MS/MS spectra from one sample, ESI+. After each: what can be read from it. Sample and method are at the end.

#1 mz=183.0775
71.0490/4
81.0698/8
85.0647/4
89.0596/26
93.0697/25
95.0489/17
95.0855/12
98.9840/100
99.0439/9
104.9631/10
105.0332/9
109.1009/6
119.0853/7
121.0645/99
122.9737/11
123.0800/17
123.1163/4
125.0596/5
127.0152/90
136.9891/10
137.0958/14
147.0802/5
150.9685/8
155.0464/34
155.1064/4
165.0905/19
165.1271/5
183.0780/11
Ion formula C11H12NaO+; adduct and structure open. Another ion of the same compound would help confirm this. Confidence 0.94. Retention time: 11.5 min.
Annotated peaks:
  71.0490 C4H7O+
  81.0698 C6H9+
  93.0697 C7H9+ loss of C4H3NaO
  95.0489 C6H7O+ loss of C5H5Na
  95.0855 C7H11+ loss of C4HNaO
  105.0332 C7H5O+ loss of C4H7Na
  119.0853 C9H11+ loss of C2HNaO
  121.0645 C8H9O+ loss of C3H3Na
  123.0800 C8H11O+ loss of C3HNa
  127.0152 C7H4NaO+ loss of C4H8
  147.0802 C10H11O+ loss of CHNa
  155.0464 C9H8NaO+ loss of C2H4
  183.0780 C11H12NaO+ (precursor)

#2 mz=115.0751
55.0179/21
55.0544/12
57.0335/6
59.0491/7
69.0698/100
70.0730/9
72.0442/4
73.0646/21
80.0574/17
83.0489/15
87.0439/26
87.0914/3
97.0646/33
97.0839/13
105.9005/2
Ion C6H11O2+, likely [M+H]+ of C6H10O2; structure open. Confidence 0.98. Retention time: 0.8 min.
Possible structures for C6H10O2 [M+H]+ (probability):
  Caprolactone, O=C1CCCCCO1: 0.26
  3-hexenoic acid, CCC=CCC(=O)O: 0.09
  5-Hexanolide, CC1CCCC(=O)O1: 0.04
  4-Methyl-2-pentenoic acid, CC(C)C=CC(=O)O: 0.04
  something else: 0.57
Annotated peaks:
  55.0179 C3H3O+ loss of C3H8O
  55.0544 C4H7+ loss of C2H4O2
  57.0335 C3H5O+ loss of C3H6O
  59.0491 C3H7O+ loss of C3H4O
  69.0698 C5H9+ loss of CH2O2
  73.0646 C4H9O+ loss of C2H2O
  83.0489 C5H7O+ loss of CH4O
  87.0439 C4H7O2+ loss of C2H4
  97.0646 C6H9O+ loss of H2O

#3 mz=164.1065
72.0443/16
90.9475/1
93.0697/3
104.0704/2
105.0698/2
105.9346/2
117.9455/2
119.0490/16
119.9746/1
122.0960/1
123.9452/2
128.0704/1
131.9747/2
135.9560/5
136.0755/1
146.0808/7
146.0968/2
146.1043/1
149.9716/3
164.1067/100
Ion C10H14NO+, likely [M+H]+ of C10H13NO; structure open. Confidence 0.95. Retention time: 14.5 min.
Annotated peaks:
  72.0443 C3H6NO+ loss of C7H8
  93.0697 C7H9+ loss of C3H5NO
  105.0698 C8H9+ loss of C2H5NO
  119.0490 C8H7O+ loss of C2H7N
  122.0960 C8H12N+ loss of C2H2O
  136.0755 C8H10NO+ loss of C2H4
  146.0968 C10H12N+ loss of H2O
  164.1067 C10H14NO+ (precursor)

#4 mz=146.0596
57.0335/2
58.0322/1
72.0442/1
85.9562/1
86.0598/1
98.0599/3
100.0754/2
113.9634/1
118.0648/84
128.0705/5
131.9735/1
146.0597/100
Ion formula C9H8NO+; adduct and structure open. Class: Indoles and derivatives. Confidence 1.00. Retention time: 13.6 min.
Annotated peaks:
  118.0648 C8H8N+ loss of CO
  146.0597 C9H8NO+ (precursor)

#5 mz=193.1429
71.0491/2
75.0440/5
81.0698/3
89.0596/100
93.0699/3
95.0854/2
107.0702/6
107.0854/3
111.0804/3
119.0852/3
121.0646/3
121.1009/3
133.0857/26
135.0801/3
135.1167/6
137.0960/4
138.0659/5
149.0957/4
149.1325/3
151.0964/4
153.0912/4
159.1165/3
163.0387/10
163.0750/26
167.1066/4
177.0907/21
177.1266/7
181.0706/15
Ion C9H21O4+, likely [M+H]+ of C9H20O4; structure open. Confidence 0.93. Retention time: 11.7 min.
Annotated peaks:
  75.0440 C3H7O2+
  89.0596 C4H9O2+
  107.0702 C4H11O3+ loss of C5H10O
  133.0857 C6H13O3+ loss of C3H8O
  151.0964 C6H15O4+ loss of C3H6

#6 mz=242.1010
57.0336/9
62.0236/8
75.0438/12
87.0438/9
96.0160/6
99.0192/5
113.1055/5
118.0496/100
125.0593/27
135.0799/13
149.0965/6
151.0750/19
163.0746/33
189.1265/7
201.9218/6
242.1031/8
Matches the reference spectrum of methocarbamol. Formula C11H15NO5, ion [M+H]+, structure NC(=O)OCC(O)COc1ccccc1OC. Belongs to Benzenoids > Phenol ethers. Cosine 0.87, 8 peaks. Retention time: 13.4 min.
Annotated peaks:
  57.0336 C3H5O+
  62.0236 CH4NO2+
  75.0438 C3H7O2+
  118.0496 C4H8NO3+
  125.0593 C7H9O2+
  135.0799 C9H11O+
  151.0750 C9H11O2+ loss of C2H5NO3
  163.0746 C10H11O2+ loss of CH5NO3
  242.1031 C11H16NO5+ (precursor)

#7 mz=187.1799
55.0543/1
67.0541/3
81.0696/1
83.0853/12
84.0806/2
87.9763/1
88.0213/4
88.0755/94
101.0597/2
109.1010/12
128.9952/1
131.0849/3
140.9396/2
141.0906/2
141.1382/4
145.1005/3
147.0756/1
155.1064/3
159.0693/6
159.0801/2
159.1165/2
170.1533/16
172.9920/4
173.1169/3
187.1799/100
Ion C10H23N2O+, likely [M+H]+ of C10H22N2O; structure open. Confidence 0.97. Retention time: 12.6 min.
Annotated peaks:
  83.0853 C6H11+
  88.0755 C4H10NO+ loss of C6H13N
  109.1010 C8H13+ loss of C2H10N2O
  170.1533 C10H20NO+ loss of NH3
  187.1799 C10H23N2O+ (precursor)

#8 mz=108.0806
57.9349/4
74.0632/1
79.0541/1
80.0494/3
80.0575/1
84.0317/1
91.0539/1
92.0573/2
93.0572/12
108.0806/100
Ion C7H10N+, likely [M+H]+ of C7H9N; structure open. Confidence 0.99. Retention time: 4.2 min.
Possible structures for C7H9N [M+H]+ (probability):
  o-Toluidine, Cc1ccccc1N: 0.24
  4-Methylaniline, Cc1ccc(N)cc1: 0.06
  something else: 0.70
Annotated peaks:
  79.0541 C6H7+ loss of CH3N
  80.0494 C5H6N+ loss of C2H4
  91.0539 C7H7+ loss of NH3
  93.0572 C6H7N+•
  108.0806 C7H10N+ (precursor)

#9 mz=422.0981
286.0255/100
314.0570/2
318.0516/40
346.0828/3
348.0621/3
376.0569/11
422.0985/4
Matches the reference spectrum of O-Des[2-aminoethyl]-O-carboxymethyl dehydroamlodipine. Formula C20H20ClNO7, ion [M+H]+, structure CCOC(=O)c1c(COCC(=O)O)nc(C)c(C(=O)OC)c1-c1ccccc1Cl. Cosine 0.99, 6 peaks. Retention time: 16.6 min.
Annotated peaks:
  286.0255 C15H9ClNO3+
  314.0570 C17H13ClNO3+
  318.0516 C16H13ClNO4+
  346.0828 C18H17ClNO4+ loss of C2H4O3
  348.0621 C17H15ClNO5+ loss of C3H6O2
  376.0569 C18H15ClNO6+ loss of C2H6O
  422.0985 C20H21ClNO7+ (precursor)

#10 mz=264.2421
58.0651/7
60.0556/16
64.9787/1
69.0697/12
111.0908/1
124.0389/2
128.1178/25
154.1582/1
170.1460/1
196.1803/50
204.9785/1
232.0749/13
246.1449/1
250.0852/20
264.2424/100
Ion C16H30N3+, likely [M+H]+ of C16H29N3; structure open. Confidence 0.91. Retention time: 16.4 min.
Possible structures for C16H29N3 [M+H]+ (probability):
  1,2,3-tris(3-methylbut-2-enyl)guanidine, CC(C)=CCN=C(NCC=C(C)C)NCC=C(C)C: 0.15
  CC(C)=CCNC(=N)N(CC=C(C)C)CC=C(C)C (in silico): 0.04
  something else: 0.81
Annotated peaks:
  58.0651 C3H8N+
  69.0697 C5H9+
  128.1178 C6H14N3+
  196.1803 C11H22N3+ loss of C5H8
  264.2424 C16H30N3+ (precursor)

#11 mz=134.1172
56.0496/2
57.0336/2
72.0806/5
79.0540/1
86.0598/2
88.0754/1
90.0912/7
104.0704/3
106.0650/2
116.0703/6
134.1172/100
Ion formula C6H16NO2+; adduct and structure open. Confidence 0.98. Retention time: 1.8 min.
Possible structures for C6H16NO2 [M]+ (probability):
  bis(2-hydroxyethyl)-dimethylazanium, C[N+](C)(CCO)CCO: 0.13
  something else: 0.87
Annotated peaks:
  56.0496 C3H6N+ loss of C3H10O2
  57.0336 C3H5O+ loss of C3H11NO
  72.0806 C4H10N+ loss of C2H6O2
  86.0598 C4H8NO+ loss of C2H8O
  88.0754 C4H10NO+ loss of C2H6O
  90.0912 C4H12NO+ loss of C2H4O
  104.0704 C4H10NO2+ loss of C2H6
  134.1172 C6H16NO2+ (precursor)

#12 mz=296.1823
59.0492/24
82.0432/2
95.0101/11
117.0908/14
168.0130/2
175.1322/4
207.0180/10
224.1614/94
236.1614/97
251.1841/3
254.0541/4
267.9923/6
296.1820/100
Ion C14H27NNaO4+, likely [M+Na]+ of C14H27NO4; structure open. Class: Carboxylic acids and derivatives. Another ion of the same compound would help confirm this. Confidence 0.91. Retention time: 13.9 min.
Annotated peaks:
  59.0492 C3H7O+
  95.0101 C3H4NaO2+
  117.0908 C6H13O2+
  224.1614 C11H23NNaO2+ loss of C3H4O2
  236.1614 C12H23NNaO2+ loss of C2H4O2
  296.1820 C14H27NNaO4+ (precursor)

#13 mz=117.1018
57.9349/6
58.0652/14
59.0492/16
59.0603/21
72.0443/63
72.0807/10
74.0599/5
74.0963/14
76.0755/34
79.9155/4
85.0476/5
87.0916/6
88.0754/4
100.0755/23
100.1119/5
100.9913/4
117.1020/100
Ion formula C5H13N2O+; adduct and structure open. Confidence 0.99. Retention time: 2.5 min.
Annotated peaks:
  58.0652 C3H8N+ loss of C2H5NO
  59.0492 C3H7O+ loss of C2H6N2
  59.0603 C2H7N2+ loss of C3H6O
  72.0443 C3H6NO+ loss of C2H7N
  72.0807 C4H10N+ loss of CH3NO
  74.0599 C3H8NO+ loss of C2H5N
  74.0963 C4H12N+ loss of HNCO
  76.0755 C3H10NO+ loss of C2H3N
  87.0916 C4H11N2+ loss of CH2O
  88.0754 C4H10NO+ loss of CH3N
  100.0755 C5H10NO+ loss of NH3
  117.1020 C5H13N2O+ (precursor)

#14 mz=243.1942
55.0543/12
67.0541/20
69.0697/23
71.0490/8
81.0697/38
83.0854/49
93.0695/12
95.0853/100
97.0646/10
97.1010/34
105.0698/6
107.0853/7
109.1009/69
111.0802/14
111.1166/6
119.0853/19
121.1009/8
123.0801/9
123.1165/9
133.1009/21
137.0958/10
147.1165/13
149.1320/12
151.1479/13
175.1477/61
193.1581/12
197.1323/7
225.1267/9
Tentative composition C14H27O3+. Confidence 0.81. Retention time: 17.0 min.
Annotated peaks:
  55.0543 C4H7+
  67.0541 C5H7+
  69.0697 C5H9+
  71.0490 C4H7O+
  81.0697 C6H9+
  83.0854 C6H11+
  93.0695 C7H9+
  95.0853 C7H11+
  97.0646 C6H9O+
  97.1010 C7H13+
  105.0698 C8H9+
  107.0853 C8H11+
  109.1009 C8H13+
  111.0802 C7H11O+
  111.1166 C8H15+
  119.0853 C9H11+
  121.1009 C9H13+
  123.0801 C8H11O+
  123.1165 C9H15+
  133.1009 C10H13+
  147.1165 C11H15+ loss of C3H12O3
  149.1320 C11H17+ loss of C3H10O3
  151.1479 C11H19+ loss of C3H8O3
  175.1477 C13H19+ loss of CH8O3
  193.1581 C13H21O+ loss of CH6O2

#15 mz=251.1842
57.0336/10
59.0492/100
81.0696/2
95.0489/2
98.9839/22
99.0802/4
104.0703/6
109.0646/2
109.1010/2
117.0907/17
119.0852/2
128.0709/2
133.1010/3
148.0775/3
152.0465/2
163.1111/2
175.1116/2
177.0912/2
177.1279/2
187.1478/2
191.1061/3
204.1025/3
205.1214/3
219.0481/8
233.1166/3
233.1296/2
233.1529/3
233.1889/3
Ion C12H27O5+, likely [M+H]+ of C12H26O5; structure open. Class: Organooxygen compounds. Confidence 0.92. Retention time: 13.7 min.
Possible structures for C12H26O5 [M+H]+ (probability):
  Tetrapropylene glycol, CC(O)COC(C)COC(C)COC(C)CO: 0.54
  CC(O)COCC(C)OC(C)COCC(C)O: 0.07
  1-[2-[2-(2-hydroxypropoxy)propoxy]propoxy]propan-2-ol, CC(O)COCC(C)OCC(C)OCC(C)O: 0.06
  3-[3-[3-(3-hydroxypropoxy)propoxy]propoxy]propan-1-ol, OCCCOCCCOCCCOCCCO: 0.04
  something else: 0.29
Annotated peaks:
  57.0336 C3H5O+
  59.0492 C3H7O+
  117.0907 C6H13O2+

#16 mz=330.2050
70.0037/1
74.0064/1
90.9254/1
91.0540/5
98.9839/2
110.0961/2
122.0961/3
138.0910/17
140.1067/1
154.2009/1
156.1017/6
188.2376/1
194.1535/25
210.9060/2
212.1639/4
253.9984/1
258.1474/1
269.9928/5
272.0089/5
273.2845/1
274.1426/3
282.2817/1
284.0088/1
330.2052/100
Ion formula C20H28NO3+; adduct and structure open. Confidence 1.00. Retention time: 13.5 min.
Possible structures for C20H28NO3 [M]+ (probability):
  CCCC[N+]1(C)C2CC(OC(=O)Cc3ccccc3)CC1C1OC12: 0.10
  CC(C)C[N+]1(C)C2CC(OC(=O)Cc3ccccc3)CC1C1OC12 (in silico): 0.06
  something else: 0.84
Annotated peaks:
  91.0540 C7H7+
  110.0961 C7H12N+
  122.0961 C8H12N+
  138.0910 C8H12NO+
  140.1067 C8H14NO+
  156.1017 C8H14NO2+
  194.1535 C12H20NO+
  212.1639 C12H22NO2+
  258.1474 C16H20NO2+ loss of C4H8O
  274.1426 C16H20NO3+ loss of C4H8
  330.2052 C20H28NO3+ (precursor)

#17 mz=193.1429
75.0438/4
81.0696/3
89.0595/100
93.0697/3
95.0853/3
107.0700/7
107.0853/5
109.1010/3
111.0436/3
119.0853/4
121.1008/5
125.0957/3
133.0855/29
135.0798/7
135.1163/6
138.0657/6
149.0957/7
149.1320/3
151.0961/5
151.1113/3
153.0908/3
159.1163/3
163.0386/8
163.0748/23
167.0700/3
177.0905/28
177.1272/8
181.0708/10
Ion C9H21O4+, likely [M+H]+ of C9H20O4; structure open. Confidence 0.93. Retention time: 12.7 min.
Annotated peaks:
  75.0438 C3H7O2+
  89.0595 C4H9O2+
  107.0700 C4H11O3+ loss of C5H10O
  107.0853 C8H11+ loss of CH10O4
  121.1008 C9H13+ loss of H8O4
  133.0855 C6H13O3+ loss of C3H8O
  151.0961 C6H15O4+ loss of C3H6

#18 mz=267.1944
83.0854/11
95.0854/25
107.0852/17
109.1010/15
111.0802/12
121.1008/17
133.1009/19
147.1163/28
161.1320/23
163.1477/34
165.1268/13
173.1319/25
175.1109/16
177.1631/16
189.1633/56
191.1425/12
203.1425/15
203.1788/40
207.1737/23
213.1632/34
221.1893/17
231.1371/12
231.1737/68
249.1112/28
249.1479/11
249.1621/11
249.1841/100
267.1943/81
Ion C16H27O3+, likely [M+H]+ of C16H26O3; structure open. Confidence 0.93. Retention time: 15.9 min.
Annotated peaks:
  83.0854 C6H11+
  95.0854 C7H11+
  107.0852 C8H11+
  109.1010 C8H13+
  111.0802 C7H11O+
  121.1008 C9H13+
  133.1009 C10H13+
  147.1163 C11H15+
  161.1320 C12H17+
  163.1477 C12H19+
  165.1268 C11H17O+
  173.1319 C13H17+ loss of C3H10O3
  177.1631 C13H21+ loss of C3H6O3
  189.1633 C14H21+ loss of C2H6O3
  191.1425 C13H19O+ loss of C3H8O2
  203.1425 C14H19O+ loss of C2H8O2
  203.1788 C15H23+ loss of CH2O2 + H2O
  207.1737 C14H23O+ loss of C2H4O2
  213.1632 C16H21+ loss of 3 H2O
  221.1893 C15H25O+ loss of CH2O2
  231.1737 C16H23O+ loss of 2 H2O
  249.1841 C16H25O2+ loss of H2O
  267.1943 C16H27O3+ (precursor)

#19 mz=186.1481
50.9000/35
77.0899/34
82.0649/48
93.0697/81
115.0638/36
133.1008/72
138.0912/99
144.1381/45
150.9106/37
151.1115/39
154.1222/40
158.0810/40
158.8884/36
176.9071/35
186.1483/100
Ion formula C10H20NO2+; adduct and structure open. Confidence 0.94. Retention time: 14.5 min.
Annotated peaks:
  82.0649 C5H8N+
  93.0697 C7H9+ loss of C3H11NO2
  133.1008 C10H13+ loss of 2 H2O + NH3
  138.0912 C8H12NO+ loss of C2H8O
  144.1381 C8H18NO+ loss of C2H2O
  151.1115 C10H15O+ loss of H2O + NH3
  154.1222 C9H16NO+ loss of CH4O
  186.1483 C10H20NO2+ (precursor)

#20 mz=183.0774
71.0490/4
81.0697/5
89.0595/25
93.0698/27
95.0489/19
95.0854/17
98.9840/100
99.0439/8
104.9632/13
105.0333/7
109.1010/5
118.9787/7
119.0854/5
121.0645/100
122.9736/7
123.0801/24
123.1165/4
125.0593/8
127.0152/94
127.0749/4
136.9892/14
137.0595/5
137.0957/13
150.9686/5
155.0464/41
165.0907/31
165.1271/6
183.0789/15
Ion formula C11H12NaO+; adduct and structure open. Another ion of the same compound would help confirm this. Confidence 0.96. Retention time: 12.7 min.
Annotated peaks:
  71.0490 C4H7O+
  81.0697 C6H9+
  93.0698 C7H9+ loss of C4H3NaO
  95.0489 C6H7O+ loss of C5H5Na
  95.0854 C7H11+ loss of C4HNaO
  105.0333 C7H5O+ loss of C4H7Na
  119.0854 C9H11+ loss of C2HNaO
  121.0645 C8H9O+ loss of C3H3Na
  123.0801 C8H11O+ loss of C3HNa
  127.0152 C7H4NaO+ loss of C4H8
  155.0464 C9H8NaO+ loss of C2H4
  183.0789 C11H12NaO+ (precursor)

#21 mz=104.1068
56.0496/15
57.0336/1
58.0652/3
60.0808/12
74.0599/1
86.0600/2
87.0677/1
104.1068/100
C5H14NO, seen as [M]+; assigned to Choline, C[N+](C)(C)CCO. Class: Organonitrogen compounds. Confidence 0.96. Retention time: 1.8 min.
Possible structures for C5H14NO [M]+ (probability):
  Choline, C[N+](C)(C)CCO: 0.96
  something else: 0.04
Annotated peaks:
  56.0496 C3H6N+ loss of C2H8O
  57.0336 C3H5O+ loss of C2H9N
  58.0652 C3H8N+ dimethyliminium
  60.0808 C3H10N+ protonated trimethylamine
  74.0599 C3H8NO+ loss of C2H6
  104.1068 C5H14NO+ (precursor)

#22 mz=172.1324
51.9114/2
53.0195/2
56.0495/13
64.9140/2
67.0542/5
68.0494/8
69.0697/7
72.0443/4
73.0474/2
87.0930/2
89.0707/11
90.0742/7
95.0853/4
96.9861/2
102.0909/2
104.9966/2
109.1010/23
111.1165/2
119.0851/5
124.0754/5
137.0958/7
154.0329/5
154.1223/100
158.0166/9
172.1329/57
Ion C9H18NO2+, likely [M+H]+ of C9H17NO2; structure open. Confidence 0.73. Retention time: 14.9 min.
Annotated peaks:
  56.0495 C3H6N+
  67.0542 C5H7+
  68.0494 C4H6N+
  69.0697 C5H9+
  72.0443 C3H6NO+
  109.1010 C8H13+ loss of CH5NO2
  119.0851 C9H11+ loss of 2 H2O + NH3
  124.0754 C7H10NO+ loss of C2H8O
  137.0958 C9H13O+ loss of H2O + NH3
  154.1223 C9H16NO+ loss of H2O
  172.1329 C9H18NO2+ (precursor)

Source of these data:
MS platform: Q Exactive HF
Study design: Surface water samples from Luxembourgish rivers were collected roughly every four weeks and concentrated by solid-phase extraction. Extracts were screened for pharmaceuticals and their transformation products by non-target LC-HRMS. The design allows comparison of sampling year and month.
Run details: setting: river, Luxembourg monitoring; extract: solid-phase extraction (HLB disk), acetonitrile/water 10:90; material: river surface water; method: LC-HRMS Q Exactive HF, positive mode
Title: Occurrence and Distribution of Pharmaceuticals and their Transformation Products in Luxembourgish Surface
